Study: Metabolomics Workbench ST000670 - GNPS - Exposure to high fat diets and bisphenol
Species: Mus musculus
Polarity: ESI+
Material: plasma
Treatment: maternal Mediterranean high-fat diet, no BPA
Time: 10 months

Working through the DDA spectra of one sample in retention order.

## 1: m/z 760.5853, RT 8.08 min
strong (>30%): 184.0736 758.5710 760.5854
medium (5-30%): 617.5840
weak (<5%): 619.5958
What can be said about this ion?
phosphatidylcholine; PC 34:1; C42H82NO8P; [M+H]+.
Peak assignments: m/z 184.0736 C5H15NO4P+; m/z 760.5854 C42H83NO8P+ precursor

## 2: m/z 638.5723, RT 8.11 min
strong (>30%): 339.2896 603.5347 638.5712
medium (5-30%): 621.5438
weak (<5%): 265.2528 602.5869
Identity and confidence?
Head-group and chain ions give diacylglycerol: DG 18:1_18:1, C39H72O5, [M+NH4]+. Chain lengths come from the fragments; sn-positions and double-bond positions are open.
Peak assignments: m/z 339.2896 C21H39O3+; m/z 603.5347 C39H71O4+; m/z 621.5438 C39H73O5+; m/z 638.5712 C39H76NO5+ precursor

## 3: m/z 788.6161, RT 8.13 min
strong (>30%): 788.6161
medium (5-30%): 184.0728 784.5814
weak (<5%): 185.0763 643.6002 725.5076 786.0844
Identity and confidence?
Fragments are those of a phosphatidylcholine. Mass fits PC 36:1, C44H86NO8P, as [M+H]+. Sum composition; the individual chains are not resolved.
Peak assignments: m/z 184.0728 C5H15NO4P+; m/z 788.6161 C44H87NO8P+ precursor

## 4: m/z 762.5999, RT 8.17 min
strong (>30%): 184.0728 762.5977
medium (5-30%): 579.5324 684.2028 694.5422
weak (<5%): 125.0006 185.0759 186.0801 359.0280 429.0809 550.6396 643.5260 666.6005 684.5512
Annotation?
Fragments are those of a phosphatidylcholine. Mass fits PC 34:0, C42H84NO8P, as [M+H]+.
Peak assignments: m/z 184.0728 C5H15NO4P+; m/z 579.5324 C37H71O4+; m/z 694.5422 C37H77NO8P+; m/z 762.5977 C42H85NO8P+ precursor

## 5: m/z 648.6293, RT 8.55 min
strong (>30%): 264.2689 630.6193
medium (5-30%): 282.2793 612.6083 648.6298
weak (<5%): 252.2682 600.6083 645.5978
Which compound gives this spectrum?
ceramide; Cer 18:1;O2/24:1; C42H81NO3; [M+H]+.
Peak assignments: m/z 264.2689 C18H34N+; m/z 282.2793 C18H36NO+; m/z 612.6083 C42H78NO+; m/z 630.6193 C42H80NO2+; m/z 648.6298 C42H82NO3+ precursor

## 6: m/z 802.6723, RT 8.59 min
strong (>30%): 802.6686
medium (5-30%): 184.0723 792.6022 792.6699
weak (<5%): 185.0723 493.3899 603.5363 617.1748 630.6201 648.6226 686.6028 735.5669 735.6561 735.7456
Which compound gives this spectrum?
Level 3: PC O-38:1 | C46H92NO7P | [M+H]+. Sum composition; the individual chains are not resolved.
Peak assignments: m/z 184.0723 C5H15NO4P+; m/z 630.6201 C42H80NO2+; m/z 802.6686 C46H93NO7P+ precursor

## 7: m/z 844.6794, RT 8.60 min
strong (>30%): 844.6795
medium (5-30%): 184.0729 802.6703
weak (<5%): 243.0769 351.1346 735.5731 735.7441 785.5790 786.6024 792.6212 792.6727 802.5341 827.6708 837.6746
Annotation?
Lipid: PC 40:1 (C48H94NO8P, [M+H]+).
Peak assignments: m/z 184.0729 C5H15NO4P+; m/z 786.6024 C44H85NO8P+; m/z 802.6703 C46H93NO7P+; m/z 844.6795 C48H95NO8P+ precursor

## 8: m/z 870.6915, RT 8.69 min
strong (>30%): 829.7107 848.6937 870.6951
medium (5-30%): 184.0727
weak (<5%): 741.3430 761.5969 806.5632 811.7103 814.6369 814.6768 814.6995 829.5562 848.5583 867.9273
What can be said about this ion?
Level 3: PC 42:2 | C50H96NO8P | [M+H]+.
Peak assignments: m/z 184.0727 C5H15NO4P+; m/z 814.6369 C46H89NO8P+; m/z 814.6995 C48H97NO6P+; m/z 870.6951 C50H97NO8P+ precursor

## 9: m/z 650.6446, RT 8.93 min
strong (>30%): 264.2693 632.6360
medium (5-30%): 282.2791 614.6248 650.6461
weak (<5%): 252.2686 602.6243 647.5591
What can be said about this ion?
Fragments are those of a ceramide. Mass fits Cer 18:1;O2/24:0, C42H83NO3, as [M+H]+. Double-bond positions are not determined.
Peak assignments: m/z 264.2693 C18H34N+; m/z 282.2791 C18H36NO+; m/z 614.6248 C42H80NO+; m/z 632.6360 C42H82NO2+; m/z 650.6461 C42H84NO3+ precursor

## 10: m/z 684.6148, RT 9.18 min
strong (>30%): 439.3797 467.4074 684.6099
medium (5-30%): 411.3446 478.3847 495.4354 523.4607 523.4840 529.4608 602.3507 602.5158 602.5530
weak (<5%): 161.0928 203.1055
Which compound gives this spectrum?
Level 3: TG 38:0 | C41H78O6 | [M+NH4]+.
Peak assignments: m/z 203.1055 C13H15O2+; m/z 411.3446 C25H47O4+; m/z 439.3797 C27H51O4+; m/z 467.4074 C29H55O4+; m/z 602.5530 C39H72NO3+; m/z 684.6099 C41H82NO6+ precursor

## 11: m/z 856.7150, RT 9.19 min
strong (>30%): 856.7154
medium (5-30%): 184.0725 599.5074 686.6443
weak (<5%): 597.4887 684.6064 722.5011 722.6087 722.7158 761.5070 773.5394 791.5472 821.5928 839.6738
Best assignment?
[M+H]+ of PC O-42:2, C50H98NO7P (rule-based lipid annotation). Sum composition; the individual chains are not resolved.
Peak assignments: m/z 184.0725 C5H15NO4P+; m/z 684.6064 C41H83NO4P+; m/z 686.6443 C45H84NO3+; m/z 722.6087 C40H85NO7P+; m/z 856.7154 C50H99NO7P+ precursor

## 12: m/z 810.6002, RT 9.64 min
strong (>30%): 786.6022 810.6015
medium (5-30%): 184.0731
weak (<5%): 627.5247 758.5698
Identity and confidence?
Lipid: PC 38:4 (C46H84NO8P, [M+H]+). Sum composition; the individual chains are not resolved.
Peak assignments: m/z 184.0731 C5H15NO4P+; m/z 758.5698 C42H81NO8P+; m/z 810.6015 C46H85NO8P+ precursor

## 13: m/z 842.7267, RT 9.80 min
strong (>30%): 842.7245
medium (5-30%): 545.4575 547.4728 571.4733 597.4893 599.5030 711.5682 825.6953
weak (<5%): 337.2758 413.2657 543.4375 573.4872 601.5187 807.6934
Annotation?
triacylglycerol; TG 50:5; C53H92O6; [M+NH4]+. Sum composition; the individual chains are not resolved.
Peak assignments: m/z 337.2758 C21H37O3+; m/z 413.2657 C26H37O4+; m/z 543.4375 C35H59O4+; m/z 545.4575 C35H61O4+; m/z 547.4728 C35H63O4+; m/z 571.4733 C37H63O4+; m/z 573.4872 C37H65O4+; m/z 597.4893 C39H65O4+; m/z 599.5030 C39H67O4+; m/z 601.5187 C39H69O4+; m/z 807.6934 C53H91O5+; m/z 825.6953 C53H93O6+; m/z 842.7245 C53H96NO6+ precursor

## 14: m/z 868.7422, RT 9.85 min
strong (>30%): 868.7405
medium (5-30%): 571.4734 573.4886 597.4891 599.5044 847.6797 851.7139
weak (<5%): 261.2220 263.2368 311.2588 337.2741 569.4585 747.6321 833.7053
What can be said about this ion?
Lipid: TG 52:6 (C55H94O6, [M+NH4]+).
Peak assignments: m/z 261.2220 C18H29O+; m/z 337.2741 C21H37O3+; m/z 571.4734 C37H63O4+; m/z 573.4886 C37H65O4+; m/z 597.4891 C39H65O4+; m/z 599.5044 C39H67O4+; m/z 833.7053 C55H93O5+; m/z 851.7139 C55H95O6+; m/z 868.7405 C55H98NO6+ precursor

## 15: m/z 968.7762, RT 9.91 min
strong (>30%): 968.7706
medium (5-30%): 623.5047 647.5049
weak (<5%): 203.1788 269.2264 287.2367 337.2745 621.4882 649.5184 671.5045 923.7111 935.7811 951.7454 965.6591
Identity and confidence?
Lipid: TG 60:12 (C63H98O6, [M+NH4]+).
Peak assignments: m/z 203.1788 C15H23+; m/z 269.2264 C20H29+; m/z 287.2367 C20H31O+; m/z 337.2745 C21H37O3+; m/z 621.4882 C41H65O4+; m/z 623.5047 C41H67O4+; m/z 647.5049 C43H67O4+; m/z 649.5184 C43H69O4+; m/z 671.5045 C45H67O4+; m/z 923.7111 C61H95O6+; m/z 951.7454 C63H99O6+; m/z 968.7706 C63H102NO6+ precursor

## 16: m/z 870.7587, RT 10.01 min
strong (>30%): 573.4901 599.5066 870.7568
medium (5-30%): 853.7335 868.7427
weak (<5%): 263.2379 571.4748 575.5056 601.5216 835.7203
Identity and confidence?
Level 3: TG 52:5 | C55H96O6 | [M+NH4]+. Only the total of carbons and double bonds is known.
Peak assignments: m/z 573.4901 C37H65O4+; m/z 599.5066 C39H67O4+; m/z 853.7335 C55H97O6+; m/z 870.7568 C55H100NO6+ precursor
